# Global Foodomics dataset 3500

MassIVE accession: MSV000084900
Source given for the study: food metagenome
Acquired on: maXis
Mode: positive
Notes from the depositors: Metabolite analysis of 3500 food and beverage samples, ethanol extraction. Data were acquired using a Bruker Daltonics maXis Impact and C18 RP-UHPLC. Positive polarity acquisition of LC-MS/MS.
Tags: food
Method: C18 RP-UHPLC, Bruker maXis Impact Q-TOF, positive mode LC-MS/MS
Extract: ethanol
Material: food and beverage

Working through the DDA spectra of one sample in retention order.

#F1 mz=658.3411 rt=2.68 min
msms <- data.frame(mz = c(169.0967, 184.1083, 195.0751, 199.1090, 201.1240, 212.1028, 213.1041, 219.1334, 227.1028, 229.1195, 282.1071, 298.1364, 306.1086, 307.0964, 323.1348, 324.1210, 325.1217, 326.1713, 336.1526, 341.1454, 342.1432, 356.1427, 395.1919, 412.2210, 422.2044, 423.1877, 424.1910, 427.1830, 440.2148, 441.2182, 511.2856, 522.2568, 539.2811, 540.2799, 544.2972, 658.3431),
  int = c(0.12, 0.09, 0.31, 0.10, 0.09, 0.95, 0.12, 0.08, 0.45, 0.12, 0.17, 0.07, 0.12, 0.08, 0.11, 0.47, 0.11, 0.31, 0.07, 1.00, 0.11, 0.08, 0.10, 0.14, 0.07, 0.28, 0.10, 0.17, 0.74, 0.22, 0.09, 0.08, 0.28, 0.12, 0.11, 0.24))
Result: Likely formula C28H47N7O11 ([M+H]+, ion C28H48N7O11+). Likely class: Carboxylic acids and derivatives.
Peak assignments: 658.3431 = precursor; 544.2972 = C24H42N5O9+; 539.2811 = C24H39N6O8+; 522.2568 = C24H36N5O8+; 440.2148 = C19H30N5O7+; 427.1830 = C18H27N4O8+; 412.2210 = C20H32N2O7+•; 324.1210 = C15H14N7O2+; 298.1364 = C8H20N5O7+; 229.1195 = C11H13N6+; 219.1334 = C9H19N2O4+; 212.1028 = C9H14N3O3+; 201.1240 = C9H17N2O3+; 195.0751 = C7H9N5O2+•; 184.1083 = C8H14N3O2+; 169.0967 = C8H13N2O2+
Chance of each structure for C28H47N7O11 [M+H]+: CC(C)C(NC(=O)C(CCC(=O)O)NC(=O)C1CCCN1C(=O)C(N)CC(N)=O)C(=O)NC(C(=O)NC(C(=O)O)C(C)O)C(C)C (in silico), p=0.19; something else, p=0.81

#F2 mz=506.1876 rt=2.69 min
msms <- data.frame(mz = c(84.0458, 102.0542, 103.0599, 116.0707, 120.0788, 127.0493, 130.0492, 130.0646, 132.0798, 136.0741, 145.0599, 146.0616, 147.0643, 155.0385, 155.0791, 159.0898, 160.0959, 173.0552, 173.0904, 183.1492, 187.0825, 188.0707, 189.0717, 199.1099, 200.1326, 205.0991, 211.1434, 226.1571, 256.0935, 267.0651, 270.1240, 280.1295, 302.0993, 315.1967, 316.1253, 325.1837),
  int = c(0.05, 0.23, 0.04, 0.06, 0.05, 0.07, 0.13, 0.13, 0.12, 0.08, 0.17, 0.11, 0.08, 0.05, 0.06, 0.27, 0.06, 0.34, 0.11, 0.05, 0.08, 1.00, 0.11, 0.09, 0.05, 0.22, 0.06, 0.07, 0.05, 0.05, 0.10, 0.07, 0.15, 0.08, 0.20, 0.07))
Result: Likely formula C22H27N5O9 ([M+H]+, ion C22H28N5O9+). Likely class: Polypeptides.
Peak assignments: 316.1253 = C11H18N5O6+; 280.1295 = C13H18N3O4+; 270.1240 = C15H16N3O2+; 256.0935 = C10H14N3O5+; 211.1434 = C11H19N2O2+; 188.0707 = C11H10NO2+; 187.0825 = C6H11N4O3+; 183.1492 = C10H19N2O+; 173.0552 = C6H9N2O4+; 147.0643 = C6H11O4+; 145.0599 = C5H9N2O3+; 132.0798 = C9H10N+; 130.0646 = C9H8N+; 130.0492 = C5H8NO3+; 127.0493 = C5H7N2O2+; 116.0707 = C5H10NO2+; 102.0542 = C4H8NO2+
Chance of each structure for C22H27N5O9 [M+H]+: NC(CC(=O)O)C(=O)NCC(=O)NC(CCC(=O)O)C(=O)NC(Cc1c[nH]c2ccccc12)C(=O)O (in silico), p=0.21; something else, p=0.79

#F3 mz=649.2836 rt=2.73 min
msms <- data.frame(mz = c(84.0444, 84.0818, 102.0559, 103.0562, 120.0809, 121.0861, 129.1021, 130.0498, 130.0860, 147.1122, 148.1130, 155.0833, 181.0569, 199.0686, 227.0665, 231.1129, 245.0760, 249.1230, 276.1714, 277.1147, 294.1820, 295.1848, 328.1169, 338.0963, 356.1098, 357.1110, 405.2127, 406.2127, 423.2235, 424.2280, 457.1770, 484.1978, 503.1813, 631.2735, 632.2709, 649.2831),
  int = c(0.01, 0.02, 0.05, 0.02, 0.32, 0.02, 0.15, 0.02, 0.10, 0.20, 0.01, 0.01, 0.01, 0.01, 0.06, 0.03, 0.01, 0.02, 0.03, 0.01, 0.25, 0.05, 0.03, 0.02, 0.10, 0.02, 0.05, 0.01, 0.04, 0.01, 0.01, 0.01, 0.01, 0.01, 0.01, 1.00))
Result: Likely formula C29H40N6O11 ([M+H]+, ion C29H41N6O11+).
Peak assignments: 649.2831 = precursor; 328.1169 = C18H18NO5+; 294.1820 = C15H24N3O3+; 276.1714 = C15H22N3O2+; 249.1230 = C13H17N2O3+; 231.1129 = C13H15N2O2+; 147.1122 = C6H15N2O2+; 130.0860 = C6H12NO2+; 130.0498 = C5H8NO3+; 120.0809 = C8H10N+; 84.0444 = C4H6NO+
Chance of each structure for C29H40N6O11 [M+H]+: NCCCCC(NC(=O)C(Cc1ccccc1)NC(=O)C(CCC(=O)O)NC(=O)C(CC(=O)O)NC(=O)C1CCC(=O)N1)C(=O)O (in silico), p=0.22; something else, p=0.78

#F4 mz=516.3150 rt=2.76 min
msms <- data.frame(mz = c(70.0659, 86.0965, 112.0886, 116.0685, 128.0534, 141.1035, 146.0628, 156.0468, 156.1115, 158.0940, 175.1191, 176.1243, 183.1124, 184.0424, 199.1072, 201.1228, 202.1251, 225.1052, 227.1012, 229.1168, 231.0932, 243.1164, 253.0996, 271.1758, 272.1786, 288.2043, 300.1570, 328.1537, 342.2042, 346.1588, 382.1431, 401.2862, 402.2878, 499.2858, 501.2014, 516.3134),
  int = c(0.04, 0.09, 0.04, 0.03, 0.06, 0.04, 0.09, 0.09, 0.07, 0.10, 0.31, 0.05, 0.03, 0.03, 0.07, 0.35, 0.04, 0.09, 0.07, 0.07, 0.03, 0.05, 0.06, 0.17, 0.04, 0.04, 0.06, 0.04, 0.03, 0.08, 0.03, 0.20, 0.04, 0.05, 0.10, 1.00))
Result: Likely formula C22H41N7O7 ([M+H]+, ion C22H42N7O7+).
Peak assignments: 516.3134 = precursor; 499.2858 = C22H39N6O7+ (loss of NH3); 401.2862 = C18H37N6O4+; 300.1570 = C15H24O6+•; 271.1758 = C12H23N4O3+; 231.0932 = C4H15N4O7+; 229.1168 = C8H15N5O3+•; 227.1012 = C8H13N5O3+•; 201.1228 = C9H17N2O3+; 199.1072 = C9H15N2O3+; 183.1124 = C9H15N2O2+; 175.1191 = C6H15N4O2+; 86.0965 = C5H12N+; 70.0659 = C4H8N+

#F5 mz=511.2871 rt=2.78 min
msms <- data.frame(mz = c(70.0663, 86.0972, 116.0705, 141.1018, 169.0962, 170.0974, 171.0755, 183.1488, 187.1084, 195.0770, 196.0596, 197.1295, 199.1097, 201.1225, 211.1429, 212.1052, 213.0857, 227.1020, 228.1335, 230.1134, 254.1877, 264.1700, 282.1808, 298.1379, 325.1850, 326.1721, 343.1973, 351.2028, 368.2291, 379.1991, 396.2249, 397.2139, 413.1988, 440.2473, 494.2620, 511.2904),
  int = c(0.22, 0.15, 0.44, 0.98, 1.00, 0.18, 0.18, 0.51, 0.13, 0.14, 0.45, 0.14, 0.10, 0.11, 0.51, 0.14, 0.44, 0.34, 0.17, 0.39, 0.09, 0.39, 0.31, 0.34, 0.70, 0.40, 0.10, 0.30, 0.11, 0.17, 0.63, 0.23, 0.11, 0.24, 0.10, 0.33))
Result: Likely formula C23H38N6O7 ([M+H]+, ion C23H39N6O7+).
Peak assignments: 511.2904 = precursor; 494.2620 = C23H36N5O7+ (loss of NH3); 396.2249 = C18H30N5O5+; 368.2291 = C17H30N5O4+; 351.2028 = C17H27N4O4+; 343.1973 = C15H27N4O5+; 282.1808 = C14H24N3O3+; 264.1700 = C14H22N3O2+; 230.1134 = C9H16N3O4+; 228.1335 = C10H18N3O3+; 227.1020 = C10H15N2O4+; 201.1225 = C9H17N2O3+; 196.0596 = C9H10NO4+; 195.0770 = C9H11N2O3+; 187.1084 = C8H15N2O3+; 183.1488 = C10H19N2O+; 171.0755 = C7H11N2O3+; 169.0962 = C8H13N2O2+; 141.1018 = C7H13N2O+; 116.0705 = C5H10NO2+; 86.0972 = C5H12N+
Chance of each structure for C23H38N6O7 [M+H]+: CC(C)CC(NC(=O)C1CCCN1C(=O)C(C)N)C(=O)NC(CC(N)=O)C(=O)N1CCCC1C(=O)O (in silico), p=0.17; something else, p=0.83

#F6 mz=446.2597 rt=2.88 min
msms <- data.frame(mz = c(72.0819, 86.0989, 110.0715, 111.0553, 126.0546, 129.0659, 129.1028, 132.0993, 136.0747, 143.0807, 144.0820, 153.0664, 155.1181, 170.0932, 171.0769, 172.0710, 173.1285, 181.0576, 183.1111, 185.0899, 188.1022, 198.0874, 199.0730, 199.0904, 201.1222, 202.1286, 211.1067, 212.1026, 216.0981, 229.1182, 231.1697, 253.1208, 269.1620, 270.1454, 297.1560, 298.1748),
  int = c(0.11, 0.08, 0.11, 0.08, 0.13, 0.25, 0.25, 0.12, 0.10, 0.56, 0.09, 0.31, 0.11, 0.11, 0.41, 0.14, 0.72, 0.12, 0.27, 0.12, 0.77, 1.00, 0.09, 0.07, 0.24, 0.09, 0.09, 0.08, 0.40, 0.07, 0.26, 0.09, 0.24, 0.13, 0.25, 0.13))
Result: Likely formula C19H35N5O7 ([M+H]+, ion C19H36N5O7+).
Peak assignments: 298.1748 = C14H24N3O4+; 297.1560 = C13H21N4O4+; 270.1454 = C12H20N3O4+; 231.1697 = C11H23N2O3+; 229.1182 = C10H17N2O4+; 216.0981 = C8H14N3O4+; 212.1026 = C9H14N3O3+; 211.1067 = C10H15N2O3+; 198.0874 = C8H12N3O3+; 188.1022 = C7H14N3O3+; 185.0899 = C6H11N5O2+•; 183.1111 = C7H13N5O+•; 173.1285 = C8H17N2O2+; 172.0710 = C6H10N3O3+; 171.0769 = C7H11N2O3+; 155.1181 = C8H15N2O+; 153.0664 = C7H9N2O2+; 143.0807 = C6H11N2O2+; 136.0747 = C8H10NO+; 129.0659 = C5H9N2O2+; 126.0546 = C6H8NO2+; 111.0553 = C5H7N2O+; 110.0715 = C5H8N3+
Chance of each structure for C19H35N5O7 [M+H]+: CC(C)CC(NC(=O)C(NC(=O)C(NC(=O)C(N)CC(N)=O)C(C)O)C(C)C)C(=O)O (in silico), p=0.09; CCC(C)C(NC(=O)C(NC(=O)C(NC(=O)C(N)CC(N)=O)C(C)O)C(C)C)C(=O)O (in silico), p=0.05; something else, p=0.86

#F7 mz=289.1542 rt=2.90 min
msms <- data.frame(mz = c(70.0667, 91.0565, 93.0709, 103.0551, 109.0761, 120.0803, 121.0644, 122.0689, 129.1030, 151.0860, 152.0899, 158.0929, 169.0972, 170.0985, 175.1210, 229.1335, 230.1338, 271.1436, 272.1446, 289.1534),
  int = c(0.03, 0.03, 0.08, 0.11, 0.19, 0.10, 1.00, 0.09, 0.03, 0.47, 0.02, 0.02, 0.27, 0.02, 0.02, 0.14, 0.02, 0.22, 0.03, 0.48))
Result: Level 4: C16H20N2O3 | [M+H]+.
Peak assignments: 289.1534 = precursor; 271.1436 = C16H19N2O2+ (loss of H2O); 229.1335 = C14H17N2O+ (loss of C2H4O2); 169.0972 = C8H13N2O2+; 151.0860 = C8H11N2O+; 121.0644 = C8H9O+; 120.0803 = C8H10N+; 109.0761 = C6H9N2+; 103.0551 = C8H7+

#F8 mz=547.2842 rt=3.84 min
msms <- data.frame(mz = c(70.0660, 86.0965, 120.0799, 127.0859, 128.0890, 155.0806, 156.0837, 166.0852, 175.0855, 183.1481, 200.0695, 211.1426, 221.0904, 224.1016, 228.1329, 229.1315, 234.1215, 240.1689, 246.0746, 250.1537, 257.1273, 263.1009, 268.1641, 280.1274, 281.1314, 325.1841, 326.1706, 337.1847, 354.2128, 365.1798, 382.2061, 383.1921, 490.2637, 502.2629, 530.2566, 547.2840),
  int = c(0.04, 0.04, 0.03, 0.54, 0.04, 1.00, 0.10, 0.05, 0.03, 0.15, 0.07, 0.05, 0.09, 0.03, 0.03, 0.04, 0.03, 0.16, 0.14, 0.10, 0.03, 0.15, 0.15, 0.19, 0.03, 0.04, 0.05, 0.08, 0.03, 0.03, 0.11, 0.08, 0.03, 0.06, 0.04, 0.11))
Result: Likely formula C26H38N6O7 ([M+H]+, ion C26H39N6O7+). Likely class: Polypeptides.
Peak assignments: 547.2840 = precursor; 502.2629 = C25H36N5O6+ (loss of CH3NO); 383.1921 = C17H27N4O6+; 326.1706 = C15H24N3O5+; 240.1689 = C10H20N6O+•; 155.0806 = C7H11N2O2+; 127.0859 = C6H11N2O+; 70.0660 = C4H8N+
Chance of each structure for C26H38N6O7 [M+H]+: CC(C)CC(NC(=O)C1CCCN1C(=O)CN)C(=O)NC(CC(N)=O)C(=O)NC(Cc1ccccc1)C(=O)O (in silico), p=0.15; something else, p=0.85

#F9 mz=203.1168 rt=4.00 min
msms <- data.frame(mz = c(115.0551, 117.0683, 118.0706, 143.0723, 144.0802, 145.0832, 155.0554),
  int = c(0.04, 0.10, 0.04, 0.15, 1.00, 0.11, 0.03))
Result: Neutral formula C12H14N2O ([M+H]+); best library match N-Acetyltryptamine, SMILES [nH]1cc(CCNC(C)=O)c2ccccc12.
Peak assignments: 144.0802 = C10H10N+ from *CCc1c[nH]c2ccccc12; 143.0723 = C10H9N+•; 115.0551 = C9H7+ (loss of C3H8N2O)

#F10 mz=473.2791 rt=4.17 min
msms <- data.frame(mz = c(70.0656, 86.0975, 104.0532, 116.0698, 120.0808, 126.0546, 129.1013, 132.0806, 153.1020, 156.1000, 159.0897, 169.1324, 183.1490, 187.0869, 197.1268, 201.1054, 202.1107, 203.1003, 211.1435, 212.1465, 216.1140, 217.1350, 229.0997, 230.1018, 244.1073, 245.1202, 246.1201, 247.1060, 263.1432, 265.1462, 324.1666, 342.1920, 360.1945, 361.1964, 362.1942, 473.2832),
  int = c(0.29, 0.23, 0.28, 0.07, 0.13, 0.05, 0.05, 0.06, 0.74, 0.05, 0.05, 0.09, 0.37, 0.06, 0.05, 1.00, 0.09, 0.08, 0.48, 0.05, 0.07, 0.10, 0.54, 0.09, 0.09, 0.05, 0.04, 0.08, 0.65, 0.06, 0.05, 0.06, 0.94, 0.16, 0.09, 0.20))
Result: Likely formula C22H40N4O5S ([M+H]+, ion C22H41N4O5S+).
Peak assignments: 473.2832 = precursor; 360.1945 = C16H30N3O4S+; 245.1202 = C12H21O3S+; 244.1073 = C13H14N3O2+; 229.0997 = C10H17N2O2S+; 211.1435 = C11H19N2O2+; 201.1054 = C9H17N2OS+; 187.0869 = C11H11N2O+; 183.1490 = C10H19N2O+; 153.1020 = C8H13N2O+; 132.0806 = C9H10N+; 126.0546 = C6H8NO2+; 120.0808 = C8H10N+; 116.0698 = C5H10NO2+; 104.0532 = C4H10NS+; 70.0656 = C4H8N+
Chance of each structure for C22H40N4O5S [M+H]+: CCC(C)C(N)C(=O)N1CCCC1C(=O)NC(CCSC)C(=O)NC(CC(C)C)C(=O)O (in silico), p=0.04; CCC(C)C(N)C(=O)N1CCCC1C(=O)NC(CCSC)C(=O)NC(C(=O)O)C(C)CC (in silico), p=0.04; CCC(C)C(NC(=O)C(CCSC)NC(=O)C1CCCN1C(=O)C(N)CC(C)C)C(=O)O (in silico), p=0.03; something else, p=0.89

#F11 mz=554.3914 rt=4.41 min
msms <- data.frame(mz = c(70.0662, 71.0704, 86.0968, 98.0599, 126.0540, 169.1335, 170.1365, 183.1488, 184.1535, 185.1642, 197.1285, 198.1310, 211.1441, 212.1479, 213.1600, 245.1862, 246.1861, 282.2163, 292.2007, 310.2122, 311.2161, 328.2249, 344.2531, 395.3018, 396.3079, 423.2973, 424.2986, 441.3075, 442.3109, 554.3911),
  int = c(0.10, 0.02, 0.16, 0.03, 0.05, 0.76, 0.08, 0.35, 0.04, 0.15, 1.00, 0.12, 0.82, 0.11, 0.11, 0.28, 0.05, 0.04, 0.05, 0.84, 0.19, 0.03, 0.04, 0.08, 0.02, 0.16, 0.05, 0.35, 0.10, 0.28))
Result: Likely formula C28H51N5O6 ([M+H]+, ion C28H52N5O6+). Likely class: Polypeptides.
Peak assignments: 554.3911 = precursor; 441.3075 = C22H41N4O5+; 423.2973 = C22H39N4O4+; 395.3018 = C21H39N4O3+; 310.2122 = C16H28N3O3+; 292.2007 = C16H26N3O2+; 282.2163 = C15H28N3O2+; 246.1861 = C16H24NO+; 245.1862 = C12H25N2O3+; 213.1600 = C11H21N2O2+; 211.1441 = C11H19N2O2+; 197.1285 = C10H17N2O2+; 185.1642 = C10H21N2O+; 183.1488 = C10H19N2O+; 169.1335 = C9H17N2O+; 126.0540 = C6H8NO2+; 86.0968 = C5H12N+

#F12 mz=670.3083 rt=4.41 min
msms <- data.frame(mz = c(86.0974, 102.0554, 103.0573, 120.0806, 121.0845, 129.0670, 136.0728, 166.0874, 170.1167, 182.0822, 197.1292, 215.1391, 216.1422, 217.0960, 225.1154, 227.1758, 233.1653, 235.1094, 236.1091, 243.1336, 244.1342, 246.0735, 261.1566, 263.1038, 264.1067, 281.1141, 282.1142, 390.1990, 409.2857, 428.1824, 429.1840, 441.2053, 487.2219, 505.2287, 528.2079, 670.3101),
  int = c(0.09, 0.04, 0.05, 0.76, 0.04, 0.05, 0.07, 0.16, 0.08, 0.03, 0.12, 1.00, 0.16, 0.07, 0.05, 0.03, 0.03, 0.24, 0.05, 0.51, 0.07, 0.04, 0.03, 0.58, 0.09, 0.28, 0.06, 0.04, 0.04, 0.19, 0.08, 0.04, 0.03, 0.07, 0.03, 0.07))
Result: Likely formula C33H43N5O10 ([M+H]+, ion C33H44N5O10+). Likely class: Polypeptides.
Peak assignments: 670.3101 = precursor; 505.2287 = C24H33N4O8+; 428.1824 = C22H26N3O6+; 281.1141 = C13H17N2O5+; 263.1038 = C13H15N2O4+; 243.1336 = C11H19N2O4+; 235.1094 = C15H13N3+•; 215.1391 = C10H19N2O3+; 197.1292 = C10H17N2O2+; 170.1167 = C9H16NO2+; 120.0806 = C8H10N+; 102.0554 = C4H8NO2+
Chance of each structure for C33H43N5O10 [M+H]+: CCC(C)C(NC(=O)C(N)CCC(=O)O)C(=O)NC(Cc1ccccc1)C(=O)NC(CC(=O)O)C(=O)NC(Cc1ccccc1)C(=O)O (in silico), p=0.16; something else, p=0.84

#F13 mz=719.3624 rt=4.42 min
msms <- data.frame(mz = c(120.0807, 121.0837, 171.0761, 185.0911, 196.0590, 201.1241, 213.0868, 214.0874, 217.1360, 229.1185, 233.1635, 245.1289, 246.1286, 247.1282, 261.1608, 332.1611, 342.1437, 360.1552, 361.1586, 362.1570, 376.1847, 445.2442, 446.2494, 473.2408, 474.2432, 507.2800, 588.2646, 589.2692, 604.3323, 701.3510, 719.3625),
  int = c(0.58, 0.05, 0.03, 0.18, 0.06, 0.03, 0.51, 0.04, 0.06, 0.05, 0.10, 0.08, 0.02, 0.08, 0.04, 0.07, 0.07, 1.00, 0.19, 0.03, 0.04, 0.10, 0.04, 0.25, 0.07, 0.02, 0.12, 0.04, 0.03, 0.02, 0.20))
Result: Likely formula C34H50N6O11 ([M+H]+, ion C34H51N6O11+).
Peak assignments: 719.3625 = precursor; 588.2646 = C28H38N5O9+; 360.1552 = C18H22N3O5+; 342.1437 = C18H20N3O4+; 332.1611 = C17H22N3O4+; 261.1608 = C15H21N2O2+; 247.1282 = C10H19N2O5+; 245.1289 = C14H17N2O2+; 213.0868 = C9H13N2O4+; 185.0911 = C8H13N2O3+; 120.0807 = C8H10N+

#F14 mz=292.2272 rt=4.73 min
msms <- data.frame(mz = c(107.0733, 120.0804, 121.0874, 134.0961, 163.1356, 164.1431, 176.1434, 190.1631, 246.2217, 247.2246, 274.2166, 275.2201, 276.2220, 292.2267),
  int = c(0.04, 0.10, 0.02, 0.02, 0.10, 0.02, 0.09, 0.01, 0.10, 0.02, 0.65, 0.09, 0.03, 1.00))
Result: Likely formula C18H29NO2 ([M+H]+, ion C18H30NO2+).
Peak assignments: 292.2267 = precursor; 274.2166 = C18H28NO+ (loss of H2O); 246.2217 = C17H28N+ (loss of CH2O2); 176.1434 = C12H18N+; 163.1356 = C11H17N+•; 120.0804 = C8H10N+

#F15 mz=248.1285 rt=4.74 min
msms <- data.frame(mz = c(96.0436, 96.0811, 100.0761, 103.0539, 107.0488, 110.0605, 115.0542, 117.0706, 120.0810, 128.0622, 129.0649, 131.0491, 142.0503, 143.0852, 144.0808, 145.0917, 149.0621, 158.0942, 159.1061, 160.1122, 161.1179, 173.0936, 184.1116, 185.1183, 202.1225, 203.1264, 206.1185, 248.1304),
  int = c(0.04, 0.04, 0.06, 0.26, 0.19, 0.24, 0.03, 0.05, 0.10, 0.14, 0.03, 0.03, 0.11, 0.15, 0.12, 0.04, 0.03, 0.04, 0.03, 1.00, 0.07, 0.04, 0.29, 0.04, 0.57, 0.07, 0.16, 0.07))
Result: Likely formula C14H17NO3 ([M+H]+, ion C14H18NO3+). Likely class: Carboxylic acids and derivatives.
Peak assignments: 248.1304 = precursor; 202.1225 = C13H16NO+ (loss of CH2O2); 184.1116 = C13H14N+ (loss of CH2O2 + H2O); 160.1122 = C11H14N+ (loss of C3H4O3); 144.0808 = C10H10N+; 143.0852 = C11H11+; 142.0503 = C6H8NO3+; 128.0622 = C10H8+•; 120.0810 = C8H10N+; 117.0706 = C9H9+; 110.0605 = C6H8NO+; 107.0488 = C7H7O+; 103.0539 = C8H7+; 100.0761 = C5H10NO+; 96.0811 = C6H10N+
Chance of each structure for C14H17NO3 [M+H]+: 2-(4-oxopent-2-en-2-ylamino)-3-phenylpropanoic acid, CC(=O)C=C(C)NC(Cc1ccccc1)C(=O)O, p=0.44; something else, p=0.56

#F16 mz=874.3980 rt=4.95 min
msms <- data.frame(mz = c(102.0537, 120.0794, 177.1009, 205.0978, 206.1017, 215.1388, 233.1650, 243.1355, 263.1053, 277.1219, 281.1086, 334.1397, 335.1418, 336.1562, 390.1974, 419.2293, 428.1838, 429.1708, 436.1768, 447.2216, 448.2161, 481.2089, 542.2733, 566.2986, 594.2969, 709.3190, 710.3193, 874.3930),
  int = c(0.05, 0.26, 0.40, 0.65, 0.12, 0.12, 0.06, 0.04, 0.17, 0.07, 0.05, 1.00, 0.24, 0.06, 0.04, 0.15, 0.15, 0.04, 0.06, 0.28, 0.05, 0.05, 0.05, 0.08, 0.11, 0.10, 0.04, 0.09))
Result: Likely formula C44H55N7O12 ([M+H]+, ion C44H56N7O12+). Likely class: Carboxylic acids and derivatives.
Peak assignments: 874.3930 = precursor; 281.1086 = C8H17N4O7+; 277.1219 = C19H17O2+; 243.1355 = C12H15N6+; 233.1650 = C14H21N2O+; 215.1388 = C10H19N2O3+; 205.0978 = C11H13N2O2+; 177.1009 = C8H11N5+•
Chance of each structure for C44H55N7O12 [M+H]+: CCC(C)C(NC(=O)C(CCC(=O)O)NC(=O)C(Cc1ccccc1)NC(=O)CN)C(=O)NC(Cc1ccccc1)C(=O)NC(CC(=O)O)C(=O)NC(Cc1ccccc1)C(=O)O (in silico), p=0.16; something else, p=0.84

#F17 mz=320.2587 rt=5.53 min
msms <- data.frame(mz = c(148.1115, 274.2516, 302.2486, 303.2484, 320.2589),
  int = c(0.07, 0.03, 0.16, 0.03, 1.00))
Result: Likely formula C20H33NO2 ([M+H]+, ion C20H34NO2+).
Peak assignments: 320.2589 = precursor; 302.2486 = C20H32NO+ (loss of H2O); 274.2516 = C19H32N+ (loss of CH2O2); 148.1115 = C10H14N+
Chance of each structure for C20H33NO2 [M+H]+: Cc1cccc(CCCCCCCCCCCCCC(=O)O)n1 (in silico), p=0.10; something else, p=0.90

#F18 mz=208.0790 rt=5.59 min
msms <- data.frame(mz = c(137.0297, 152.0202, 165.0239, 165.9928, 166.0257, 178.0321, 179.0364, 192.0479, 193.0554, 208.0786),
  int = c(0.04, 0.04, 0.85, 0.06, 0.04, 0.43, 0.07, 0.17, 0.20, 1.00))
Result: Likely formula C11H13NOS ([M+H]+, ion C11H14NOS+).
Peak assignments: 208.0786 = precursor; 193.0554 = C10H11NOS+•; 192.0479 = C10H10NOS+ (loss of CH4); 178.0321 = C9H8NOS+ (loss of C2H6); 165.0239 = C8H7NOS+•
